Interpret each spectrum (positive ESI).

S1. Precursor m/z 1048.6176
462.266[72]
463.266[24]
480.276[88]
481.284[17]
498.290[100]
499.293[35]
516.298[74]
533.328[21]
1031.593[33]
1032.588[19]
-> Composition C52H94N3O14S2+; not identified further. This ion alone may not settle the call. Retention time: 279 s.
Peaks:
  m/z 1031.593 C52H91N2O14S2+ (loss of NH3)
  m/z 1032.588 C51H90N3O14S2+ (loss of CH4)

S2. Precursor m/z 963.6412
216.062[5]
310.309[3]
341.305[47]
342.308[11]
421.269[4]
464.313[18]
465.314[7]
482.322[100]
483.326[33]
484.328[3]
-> Composition C46H97N2O14P2+; not identified further. Likely class: Glycerophospholipids. Retention time: 432 s.
Peaks:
  m/z 341.305 C21H41O3+

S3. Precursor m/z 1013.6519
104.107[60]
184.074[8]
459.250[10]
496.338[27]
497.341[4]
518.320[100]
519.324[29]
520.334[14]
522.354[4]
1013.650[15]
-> Composition C48H100N2NaO14P2+; not identified further. Likely class: Glycerophospholipids. Retention time: 402 s.
Peaks:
  m/z 104.107 C5H14NO+
  m/z 1013.650 C48H100N2NaO14P2+ precursor

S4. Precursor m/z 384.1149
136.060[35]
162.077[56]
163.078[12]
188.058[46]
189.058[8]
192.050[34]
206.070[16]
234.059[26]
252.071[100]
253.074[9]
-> [M+H]+, C14H17N5O8, OC1C(CO)OC(n2cnc3c(NC(CC(=O)O)C(=O)O)ncnc32)C1O, S-N6-succinyladenosine [level 2]. (Purine nucleosides). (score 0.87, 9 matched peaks). Retention time: 141 s.
Peaks:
  m/z 136.060 C4H10NO4+
  m/z 188.058 C10H8N2O2+•
  m/z 192.050 C6H10NO6+ (loss of C8H8N4O2)
  m/z 234.059 C6H10N4O6+•
  m/z 252.071 C8H14NO8+ (loss of C6H4N4)

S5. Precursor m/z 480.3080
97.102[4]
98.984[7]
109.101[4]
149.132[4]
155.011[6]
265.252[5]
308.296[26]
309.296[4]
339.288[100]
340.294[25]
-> Fragments are those of a lysophosphatidylethanolamine. Mass fits LPE 18:1, C23H46NO7P, as [M+H]+. Retention time: 404 s.
Peaks:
  m/z 98.984 H4O4P+
  m/z 109.101 C8H13+
  m/z 149.132 C11H17+
  m/z 155.011 C3H8O5P+
  m/z 265.252 C18H33O+
  m/z 308.296 C20H38NO+ (loss of C3H9O6P)
  m/z 339.288 C21H39O3+ (loss of C2H8NO4P)

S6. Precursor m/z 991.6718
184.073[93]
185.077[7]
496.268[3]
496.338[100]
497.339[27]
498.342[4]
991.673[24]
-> Composition C48H101N2O14P2+; not identified further. Likely class: Glycerophospholipids. Retention time: 394 s.

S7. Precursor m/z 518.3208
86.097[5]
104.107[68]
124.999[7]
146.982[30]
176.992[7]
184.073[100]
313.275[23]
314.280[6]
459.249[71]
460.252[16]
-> Composition C24H50NNaO7P+; not identified further. Likely class: Glycerophospholipids. Retention time: 399 s.
Peaks:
  m/z 104.107 C5H14NO+
  m/z 146.982 C2H5NaO4P+
  m/z 176.992 C3H7NaO5P+
  m/z 459.249 C21H41NaO7P+ (loss of C3H9N)

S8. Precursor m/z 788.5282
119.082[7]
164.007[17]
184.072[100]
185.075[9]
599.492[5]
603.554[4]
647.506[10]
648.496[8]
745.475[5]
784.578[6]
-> Not annotated. Retention time: 576 s.

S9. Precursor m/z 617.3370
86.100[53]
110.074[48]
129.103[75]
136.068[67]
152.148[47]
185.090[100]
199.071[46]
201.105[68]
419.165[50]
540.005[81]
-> No annotation. Retention time: 208 s.

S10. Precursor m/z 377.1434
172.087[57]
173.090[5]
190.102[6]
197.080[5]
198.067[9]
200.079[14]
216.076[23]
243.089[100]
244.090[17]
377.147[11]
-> Formula C17H20N4O6, ion [M+H]+. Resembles Riboflavin (Cc1cc2nc3c(O)nc(=O)nc-3n(CC(O)C(O)C(O)CO)c2cc1C) but not peak for peak; possibly an isomer. Class: Organoheterocyclic compounds / Pteridines and derivatives. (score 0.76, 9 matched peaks). Retention time: 188 s.
Peaks:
  m/z 172.087 C10H10N3+
  m/z 200.079 C8H12N2O4+•
  m/z 216.076 C11H10N3O2+ (loss of C6H11NO4)
  m/z 243.089 C14H13NO3+•
  m/z 377.147 C17H21N4O6+ precursor

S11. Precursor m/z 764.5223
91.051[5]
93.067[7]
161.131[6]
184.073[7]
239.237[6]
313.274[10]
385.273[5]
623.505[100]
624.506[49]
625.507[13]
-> Composition C43H75NO8P+; not identified further. Likely class: Glycerophospholipids. Retention time: 501 s.
Peaks:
  m/z 239.237 C16H31O+
  m/z 313.274 C19H37O3+
  m/z 385.273 C25H37O3+
  m/z 623.505 C41H67O4+ (loss of C2H8NO4P)

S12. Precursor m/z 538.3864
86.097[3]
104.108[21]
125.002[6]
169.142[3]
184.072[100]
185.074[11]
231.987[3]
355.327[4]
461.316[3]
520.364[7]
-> Level 3: LPC 19:0 | C27H56NO7P | [M+H]+. Retention time: 467 s.
Peaks:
  m/z 104.108 C5H14NO+

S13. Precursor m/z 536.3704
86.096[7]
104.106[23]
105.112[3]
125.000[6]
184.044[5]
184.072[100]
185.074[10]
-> [M+H]+ of LPC 19:1, C27H54NO7P (rule-based lipid annotation). Retention time: 429 s.
Peaks:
  m/z 86.096 C5H12N+
  m/z 104.106 C5H14NO+
  m/z 125.000 C2H6O4P+

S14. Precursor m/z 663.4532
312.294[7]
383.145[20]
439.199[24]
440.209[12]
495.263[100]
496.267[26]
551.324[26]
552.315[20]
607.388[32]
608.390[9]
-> C42H63O4P, seen as [M+H]+. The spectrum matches Tris(2,4-di-tert-butylphenyl)phosphate, CC(C)(C)c1ccc(OP(=O)(Oc2ccc(C(C)(C)C)cc2C(C)(C)C)Oc2ccc(C(C)(C)C)cc2C(C)(C)C)c(C(C)(C)C)c1 (MSI level 2). Regioisomers cannot be ruled out by MS2. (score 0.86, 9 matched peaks). Retention time: 706 s.
Peaks:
  m/z 440.209 C26H33O4P+•
  m/z 495.263 C30H40O4P+ (loss of C12H24)
  m/z 607.388 C38H56O4P+ (loss of C4H8)

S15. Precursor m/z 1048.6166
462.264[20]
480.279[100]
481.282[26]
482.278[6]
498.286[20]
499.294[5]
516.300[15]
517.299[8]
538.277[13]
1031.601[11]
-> Composition C52H94N3O14S2+; not identified further. This ion alone may not settle the call. Retention time: 258 s.

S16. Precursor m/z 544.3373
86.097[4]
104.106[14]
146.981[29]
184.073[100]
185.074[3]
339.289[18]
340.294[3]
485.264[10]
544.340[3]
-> Composition C26H52NNaO7P+; not identified further. Likely class: Glycerophospholipids. Retention time: 405 s.
Peaks:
  m/z 86.097 C5H12N+
  m/z 104.106 C5H14NO+
  m/z 146.981 C2H5NaO4P+
  m/z 339.289 C21H39O3+
  m/z 485.264 C23H43NaO7P+ (loss of C3H9N)
  m/z 544.340 C26H52NNaO7P+ precursor

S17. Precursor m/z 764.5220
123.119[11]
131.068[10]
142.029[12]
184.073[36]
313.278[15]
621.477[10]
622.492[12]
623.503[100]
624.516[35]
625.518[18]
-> Composition C43H75NO8P+; not identified further. Likely class: Glycerophospholipids. Retention time: 533 s.
Peaks:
  m/z 623.503 C41H67O4+ (loss of C2H8NO4P)
  m/z 625.518 C41H69O4+ (loss of C2H6NO4P)

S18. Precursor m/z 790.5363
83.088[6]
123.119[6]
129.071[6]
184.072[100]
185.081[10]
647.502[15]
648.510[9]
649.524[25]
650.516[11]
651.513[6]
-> Composition C45H77NO8P+; not identified further. Likely class: Glycerophospholipids. Retention time: 542 s.
Peaks:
  m/z 185.081 C9H13O4+
  m/z 648.510 C39H71NO4P+ (loss of C6H6O4)
  m/z 650.516 C42H68NO4+ (loss of C3H9O4P)

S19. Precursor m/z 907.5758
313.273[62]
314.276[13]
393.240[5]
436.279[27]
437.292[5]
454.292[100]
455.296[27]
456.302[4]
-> Composition C42H89N2O14P2+; not identified further. Likely class: Glycerophospholipids. Retention time: 395 s.
Peaks:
  m/z 313.273 C19H37O3+
  m/z 437.292 C24H42N2O3P+
  m/z 454.292 C21H45NO7P+

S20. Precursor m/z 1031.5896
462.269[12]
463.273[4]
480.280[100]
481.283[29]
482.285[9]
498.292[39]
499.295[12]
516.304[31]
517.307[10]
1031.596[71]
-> Composition C52H91N2O14S2+; not identified further. Retention time: 259 s.

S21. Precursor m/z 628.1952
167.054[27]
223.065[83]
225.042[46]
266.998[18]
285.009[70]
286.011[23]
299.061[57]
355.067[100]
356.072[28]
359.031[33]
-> Unknown. Retention time: 553 s.

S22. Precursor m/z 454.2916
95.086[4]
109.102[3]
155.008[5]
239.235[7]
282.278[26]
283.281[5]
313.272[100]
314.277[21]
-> Lipid: LPE 16:0 (C21H44NO7P, [M+H]+). Retention time: 394 s.
Peaks:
  m/z 282.278 C18H36NO+ (loss of C3H9O6P)
  m/z 313.272 C19H37O3+ (loss of C2H8NO4P)

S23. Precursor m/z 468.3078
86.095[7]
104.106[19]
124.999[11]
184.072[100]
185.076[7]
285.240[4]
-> lysophosphatidylcholine; LPC 14:0; C22H46NO7P; [M+H]+. Retention time: 364 s.
Peaks:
  m/z 104.106 C5H14NO+
  m/z 124.999 C2H6O4P+

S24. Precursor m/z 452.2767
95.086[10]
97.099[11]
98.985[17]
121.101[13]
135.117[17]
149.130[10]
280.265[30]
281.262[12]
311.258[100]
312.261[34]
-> Fragments are those of a lysophosphatidylethanolamine. Mass fits LPE 16:1, C21H42NO7P, as [M+H]+. Retention time: 370 s.
Peaks:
  m/z 95.086 C7H11+
  m/z 98.985 H4O4P+
  m/z 121.101 C9H13+
  m/z 135.117 C10H15+
  m/z 311.258 C19H35O3+ (loss of C2H8NO4P)

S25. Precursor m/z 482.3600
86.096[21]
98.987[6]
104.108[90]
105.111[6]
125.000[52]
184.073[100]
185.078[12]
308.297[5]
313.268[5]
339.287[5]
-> [M+H]+ of LPC O-16:0, C24H52NO6P; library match, given at the level the spectrum supports. Belongs to ether lysophosphatidylcholine. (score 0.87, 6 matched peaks). Retention time: 412 s.
Peaks:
  m/z 86.096 C5H12N+
  m/z 125.000 C2H6O4P+

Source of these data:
Species: Mus musculus
Mass spectrometer: maXis
Sample metadata: treatment: gavage of Glycocholic acid; background: antibiotic treated (ampicillin, vancomycin, neomycin, metronidazole); method: C18 reverse phase, ESI positive, maXis Impact HD; material: liver; health: healthy; extract: methanol-water (7:3)
Data set: Antibiotic Mice All Tissue
Repository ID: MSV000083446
